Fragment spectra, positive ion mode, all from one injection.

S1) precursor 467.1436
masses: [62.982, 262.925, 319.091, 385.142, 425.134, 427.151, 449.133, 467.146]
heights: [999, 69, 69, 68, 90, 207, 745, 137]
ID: No confident match or formula. tR 13.2 min.

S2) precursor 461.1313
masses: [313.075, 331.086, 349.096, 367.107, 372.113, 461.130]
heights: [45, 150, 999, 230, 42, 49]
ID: No annotation. tR 13.2 min.

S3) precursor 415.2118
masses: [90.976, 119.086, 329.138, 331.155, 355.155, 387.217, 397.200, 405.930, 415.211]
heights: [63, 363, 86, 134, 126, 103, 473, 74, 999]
assignment: [null, "C9H11+", "C19H21O5+ loss of C5H10O", null, "C21H23O5+ loss of C3H8O", "C23H31O5+ loss of CO", "C24H29O5+ loss of H2O", null, "C24H31O6+ precursor"]
ID: Ion formula C24H31O6+; adduct and structure open. Likely class: Benzopyrans. tR 13.3 min.

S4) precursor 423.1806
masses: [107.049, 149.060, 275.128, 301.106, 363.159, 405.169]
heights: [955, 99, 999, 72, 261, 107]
assignment: ["C7H7O+", "C9H9O2+", "C16H19O4+", "C17H17O5+", "C23H23O4+ loss of C2H4O2", "C25H25O5+ loss of H2O"]
ID: Likely formula C25H26O6 ([M+H]+, ion C25H27O6+). Likely class: Benzopyrans. tR 13.4 min.
Structure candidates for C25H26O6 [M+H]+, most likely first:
CC1Oc2c3c(c(C(CC(=O)O)c4ccccc4)c(O)c2C(=O)C1C)OC(C)(C)C=C3: 19%
CC1Oc2c(c(O)c3c(c2C(CC(=O)O)c2ccccc2)OC(C)(C)C=C3)C(=O)C1C: 19%
none of these: 62%

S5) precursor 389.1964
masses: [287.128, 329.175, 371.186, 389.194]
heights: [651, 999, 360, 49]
assignment: ["C17H19O4+", "C20H25O4+ loss of C2H4O2", "C22H27O5+ loss of H2O", "C22H29O6+ precursor"]
ID: Ion formula C22H29O6+; adduct and structure open. Likely class: Benzopyrans. tR 13.8 min.

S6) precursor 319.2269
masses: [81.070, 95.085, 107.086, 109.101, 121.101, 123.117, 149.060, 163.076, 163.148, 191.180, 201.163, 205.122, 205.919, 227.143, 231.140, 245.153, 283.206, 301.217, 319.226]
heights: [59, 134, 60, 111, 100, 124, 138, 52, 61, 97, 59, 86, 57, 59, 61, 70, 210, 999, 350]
assignment: ["C6H9+", "C7H11+", "C8H11+", "C8H13+", "C9H13+", "C9H15+", "C9H9O2+", "C10H11O2+", "C12H19+", "C14H23+", "C15H21+", "C13H17O2+", null, null, null, null, "C20H27O+ loss of 2 H2O", "C20H29O2+ loss of H2O", "C20H31O3+ precursor"]
ID: Likely formula C20H30O3 ([M+H]+, ion C20H31O3+). tR 13.8 min.
Structure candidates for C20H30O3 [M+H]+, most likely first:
CC1(C)CCCC2(C)C1CCC1(C)OC(C(C=O)=CC=O)CC12: 25%
CC1=CC(=O)OC12CC1C(C)(CCC3C(C)(C)CCCC31C)O2: 6%
none of these: 69%

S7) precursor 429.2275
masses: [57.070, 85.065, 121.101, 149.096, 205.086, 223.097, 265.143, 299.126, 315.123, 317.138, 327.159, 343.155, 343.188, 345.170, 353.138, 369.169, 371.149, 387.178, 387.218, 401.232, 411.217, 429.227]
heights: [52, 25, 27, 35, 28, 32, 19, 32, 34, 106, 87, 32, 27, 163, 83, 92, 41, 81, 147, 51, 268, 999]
assignment: ["C4H9+", "C5H9O+", "C9H13+", "C10H13O+", "C12H13O3+", "C12H15O4+", "C15H21O4+", null, "C18H19O5+", "C18H21O5+", "C20H23O4+", null, null, "C20H25O5+ loss of C5H8O", null, "C22H25O5+ loss of C3H8O", "C21H23O6+ loss of C4H10", null, "C23H31O5+ loss of C2H2O", "C24H33O5+ loss of CO", "C25H31O5+ loss of H2O", "C25H33O6+ precursor"]
ID: Ion formula C25H33O6+; adduct and structure open. tR 14.8 min.

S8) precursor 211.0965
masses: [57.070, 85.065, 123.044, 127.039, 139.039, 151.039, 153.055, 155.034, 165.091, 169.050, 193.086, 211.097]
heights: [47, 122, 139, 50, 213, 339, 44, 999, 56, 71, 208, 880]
assignment: [null, null, "C7H7O2+ loss of C4H8O2", "C6H7O3+ loss of C5H8O", "C7H7O3+ loss of C4H8O", "C8H7O3+ loss of C3H8O", "C8H9O3+ loss of C3H6O", "C7H7O4+ loss of C4H8", "C10H13O2+ loss of CH2O2", "C8H9O4+ loss of C3H6", "C11H13O3+ loss of H2O", "C11H15O4+ precursor"]
ID: Level 3: C11H14O4 | [M+H]+ | phlorisovalerophenone or isomer | CC(C)CC(=O)c1c(O)cc(O)cc1O. tR 15.3 min.

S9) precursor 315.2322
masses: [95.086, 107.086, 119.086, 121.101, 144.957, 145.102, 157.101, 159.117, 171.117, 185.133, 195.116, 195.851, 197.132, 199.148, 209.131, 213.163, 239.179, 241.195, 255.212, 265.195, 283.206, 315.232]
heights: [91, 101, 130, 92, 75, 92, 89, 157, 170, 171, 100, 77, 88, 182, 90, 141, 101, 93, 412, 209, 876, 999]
assignment: ["C7H11+", "C8H11+", "C9H11+", "C9H13+", null, "C11H13+", "C12H13+", "C12H15+", "C13H15+", "C14H17+", null, null, "C15H17+", "C15H19+", null, "C16H21+", "C18H23+ loss of C3H8O2", "C18H25+ loss of C3H6O2", "C19H27+ loss of C2H4O2", "C20H25+ loss of CH6O2", "C20H27O+ loss of CH4O", "C21H31O2+ precursor"]
ID: Ion formula C21H31O2+; adduct and structure open. tR 16.4 min.

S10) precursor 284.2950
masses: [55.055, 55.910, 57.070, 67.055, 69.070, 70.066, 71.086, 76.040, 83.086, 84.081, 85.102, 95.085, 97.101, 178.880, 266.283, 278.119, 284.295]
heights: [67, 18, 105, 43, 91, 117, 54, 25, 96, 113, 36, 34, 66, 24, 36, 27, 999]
assignment: ["C4H7+", null, "C4H9+", "C5H7+", "C5H9+", "C4H8N+", "C5H11+", null, "C6H11+", "C5H10N+", "C6H13+", "C7H11+", "C7H13+", null, null, null, "C18H38NO+ precursor"]
ID: Likely formula C18H37NO ([M+H]+, ion C18H38NO+). tR 18.2 min.
Structure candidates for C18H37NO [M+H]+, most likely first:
N-octadecylidenehydroxylamine, CCCCCCCCCCCCCCCCCC=NO: 18%
none of these: 82%

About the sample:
Acquired on: Q Exactive
Preparation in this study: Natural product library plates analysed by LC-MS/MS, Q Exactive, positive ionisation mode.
Method: Q Exactive, positive mode
Material: natural product library plate
Study: NIH NPAC ACONN Natural Products - Q-Exactive - Positive
